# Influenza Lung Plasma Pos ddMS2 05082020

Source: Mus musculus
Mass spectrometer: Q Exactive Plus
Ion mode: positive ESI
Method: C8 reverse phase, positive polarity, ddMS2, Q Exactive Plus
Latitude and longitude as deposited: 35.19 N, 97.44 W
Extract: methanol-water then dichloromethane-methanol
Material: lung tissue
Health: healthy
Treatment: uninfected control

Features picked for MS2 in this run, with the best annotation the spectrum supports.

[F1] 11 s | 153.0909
VERY STRONG (above 60% of base peak) at m/z 83.050 [C5H7O+ (loss of C4H6O)].
STRONG (25-60%) at m/z 93.070 [C7H9+ (loss of C2H4O2)],79.055 [C6H7+ (loss of C3H6O2)].
MEDIUM (5-25%) at m/z 135.117,107.086 [C8H11+ (loss of CH2O2)],97.065 [C6H9O+ (loss of C3H4O)],81.071 [C6H9+ (loss of C3H4O2)],69.071 [C5H9+ (loss of C4H4O2)],67.055 [C5H7+ (loss of C4H6O2)],55.055 [C4H7+ (loss of C5H6O2)].
Which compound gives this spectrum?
Ion formula C9H13O2+; adduct and structure open. Confidence 1.00.

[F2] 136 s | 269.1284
VERY STRONG (above 60% of base peak) at m/z 269.129 [precursor].
STRONG (25-60%) at m/z 252.102 [C16H14NO2+ (loss of NH3)],224.107 [C15H14NO+ (loss of CH3NO)].
MEDIUM (5-25%) at m/z 251.118,241.134 [C15H17N2O+ (loss of CO)],237.078 [C15H11NO2+•],236.094 [C15H12N2O+•],209.082,196.112 [C14H14N+ (loss of C2H3NO2)],174.055 [C10H8NO2+ (loss of C6H9N)].
Identity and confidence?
Formula only (level 4): C16H16N2O2, [M+H]+.

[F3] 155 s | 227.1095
VERY STRONG (above 60% of base peak) at m/z 227.110 [precursor].
MEDIUM (5-25%) at m/z 212.087 [C11H16O2S+•],210.107 [C12H18OS+•],197.063 [C10H13O2S+ (loss of C2H6)],195.084 [C11H15OS+ (loss of CH4O)],171.048 [C8H11O2S+ (loss of C4H8)],149.096 [C10H13O+ (loss of C2H6OS)],57.071 [C4H9+].
WEAK (below 5%) at m/z 156.024 [C7H8O2S+•],154.045 [C8H10OS+•].
Annotation?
Ion C12H19O2S+, likely [M+H]+ of C12H18O2S; structure open. Likely class: Benzene and substituted derivatives. Confidence 0.94.

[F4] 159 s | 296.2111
VERY STRONG (above 60% of base peak) at m/z 296.212 [precursor].
MEDIUM (5-25%) at m/z 252.150 [C16H18N3+ (loss of C3H8)],175.123 [C11H15N2+],147.092 [C9H11N2+].
WEAK (below 5%) at m/z 267.173,266.165 [C17H20N3+ (loss of C2H6)],150.128 [C10H16N+],134.037,122.097 [C8H12N+],94.066 [C6H8N+].
What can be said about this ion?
Ion C19H26N3+, likely [M+H]+ of C19H25N3; structure open. Confidence 0.99.
Possible structures for C19H25N3 [M+H]+ (probability): CCNc1ccc(C(=N)c2ccc(N(CC)CC)cc2)cc1 (in silico) 0.17 | CCN(CC)c1ccc(C(=N)c2ccc(N(C)C)cc2)cc1 0.11 | none of these 0.72

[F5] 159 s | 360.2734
VERY STRONG (above 60% of base peak) at m/z 360.275 [precursor],85.029 [C4H5O2+].
MEDIUM (5-25%) at m/z 208.103,207.099,178.093,177.089,81.071 [C6H9+],70.066 [C4H8N+],69.071 [C5H9+],60.082 [C3H10N+].
Best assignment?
Level 3: CAR 12:0;O | C19H37NO5 | [M+H]+.

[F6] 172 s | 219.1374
VERY STRONG (above 60% of base peak) at m/z 105.034 [C7H5O+].
MEDIUM (5-25%) at m/z 219.138 [precursor],97.102 [C7H13+],69.071 [C5H9+],55.055 [C4H7+].
WEAK (below 5%) at m/z 95.050 [C6H7O+].
What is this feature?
Ion formula C14H19O2+; adduct and structure open. Likely class: Benzene and substituted derivatives. Confidence 0.99.

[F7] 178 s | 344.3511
VERY STRONG (above 60% of base peak) at m/z 344.352 [precursor].
MEDIUM (5-25%) at m/z 106.087,88.076,71.086 [C5H11+],70.066,57.071 [C4H9+].
WEAK (below 5%) at m/z 326.341,288.290 [C17H38NO2+ (loss of C4H8)],102.092,85.102 [C6H13+].
Annotation?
Ion formula C21H46NO2+; adduct and structure open. Confidence 1.00.

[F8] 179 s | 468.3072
VERY STRONG (above 60% of base peak) at m/z 327.289 [C20H39O3+].
MEDIUM (5-25%) at m/z 468.308 [precursor],296.295 [C19H38NO+],184.074 [C5H15NO4P+],104.107 [C5H14NO+],95.086 [C7H11+],86.097 [C5H12N+],71.086 [C5H11+],62.061 [C2H8NO+],57.071 [C4H9+].
Identity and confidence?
Ion formula C22H47NO7P+; adduct and structure open. Likely class: Glycerophospholipids. Confidence 0.99.

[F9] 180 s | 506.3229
VERY STRONG (above 60% of base peak) at m/z 365.305 [C23H41O3+],88.040 [C3H6NO2+],86.097 [C5H12N+].
STRONG (25-60%) at m/z 184.074 [C5H15NO4P+],125.000 [C2H6O4P+],104.107 [C5H14NO+],81.071 [C6H9+],62.061 [C2H8NO+].
MEDIUM (5-25%) at m/z 95.086 [C7H11+],67.055 [C5H7+].
What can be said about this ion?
Ion formula C25H49NO7P+; adduct and structure open. Likely class: Glycerophospholipids. Confidence 1.00.

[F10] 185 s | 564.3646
VERY STRONG (above 60% of base peak) at m/z 201.112 [C10H17O4+],81.071 [C6H9+].
STRONG (25-60%) at m/z 364.261 [C18H39NO4P+].
MEDIUM (5-25%) at m/z 266.285 [C18H36N+],184.074 [C5H15NO4P+],145.086 [C7H13O3+],127.076 [C7H11O2+],99.081 [C6H11O+],79.055 [C6H7+],57.034 [C3H5O+].
Which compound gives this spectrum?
Ion formula C28H55NO8P+; adduct and structure open. Likely class: Glycerophospholipids. Confidence 0.96.

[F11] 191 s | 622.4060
VERY STRONG (above 60% of base peak) at m/z 184.074 [C5H15NO4P+].
STRONG (25-60%) at m/z 86.097 [C5H12N+].
MEDIUM (5-25%) at m/z 622.408 [precursor],481.393,125.000 [C2H6O4P+],60.082 [C3H10N+].
WEAK (below 5%) at m/z 95.086 [C7H11+].
What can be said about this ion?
Ion formula C31H61NO9P+; adduct and structure open. Likely class: Glycerophospholipids. Confidence 1.00.

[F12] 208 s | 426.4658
VERY STRONG (above 60% of base peak) at m/z 426.467 [precursor].
MEDIUM (5-25%) at m/z 244.263 [C15H34NO+],57.071 [C4H9+].
WEAK (below 5%) at m/z 226.253 [C15H32N+],184.074,169.026,85.102 [C6H13+],85.029,71.086 [C5H11+],62.061 [C2H8NO+].
Annotation?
Ion C28H60NO+, likely [M+H]+ of C28H59NO; structure open. Likely class: Organonitrogen compounds. Confidence 0.78.
Possible structures for C28H59NO [M+H]+ (probability): 2-[di(tridecyl)amino]ethanol, CCCCCCCCCCCCCN(CCO)CCCCCCCCCCCCC 0.29 | 2-[bis(11-methyldodecyl)amino]ethanol, CC(C)CCCCCCCCCCN(CCO)CCCCCCCCCCC(C)C 0.20 | none of these 0.51

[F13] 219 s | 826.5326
VERY STRONG (above 60% of base peak) at m/z 184.074.
STRONG (25-60%) at m/z 86.097 [C5H12N+].
MEDIUM (5-25%) at m/z 826.535 [precursor],767.463 [C43H69NaO8P+ (loss of C3H9N)],643.470,146.982 [C2H5NaO4P+],125.000,71.074,60.082 [C3H10N+].
WEAK (below 5%) at m/z 91.055 [C7H7+].
Which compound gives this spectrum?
Ion formula C46H78NNaO8P+; adduct and structure open. Likely class: Glycerophospholipids. Another ion of the same compound would help confirm this. Confidence 0.96.

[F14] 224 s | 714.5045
VERY STRONG (above 60% of base peak) at m/z 573.488 [C35H66NaO4+].
STRONG (25-60%) at m/z 184.074,95.086 [C7H11+],81.071 [C6H9+],67.055 [C5H7+].
MEDIUM (5-25%) at m/z 93.071 [C7H9+],86.097 [C5H12N+],79.055 [C6H7+],69.071 [C5H9+],55.055 [C4H7+].
Annotation?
Ion formula C37H74NNaO8P+; adduct and structure open. Likely class: Glycerophospholipids. Another ion of the same compound would help confirm this. Confidence 0.98.

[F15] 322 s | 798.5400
VERY STRONG (above 60% of base peak) at m/z 184.074.
STRONG (25-60%) at m/z 86.097 [C5H12N+].
MEDIUM (5-25%) at m/z 798.532,755.498,185.077,164.009 [C2H8NNaO4P+],125.000,120.967,81.071 [C6H9+],67.055 [C5H7+].
Best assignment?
Ion formula C45H78NNaO7P+; adduct and structure open. Likely class: Glycerophospholipids. Another ion of the same compound would help confirm this. Confidence 0.95.

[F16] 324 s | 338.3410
VERY STRONG (above 60% of base peak) at m/z 338.342 [precursor].
STRONG (25-60%) at m/z 321.316 [C22H41O+ (loss of NH3)],97.102 [C7H13+],95.086 [C7H11+],83.086 [C6H11+],69.071 [C5H9+],57.071 [C4H9+],55.055 [C4H7+].
MEDIUM (5-25%) at m/z 81.070 [C6H9+],71.086 [C5H11+].
What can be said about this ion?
[M+H]+ of FA 22:1 amide, C22H43NO. Confidence 0.94.
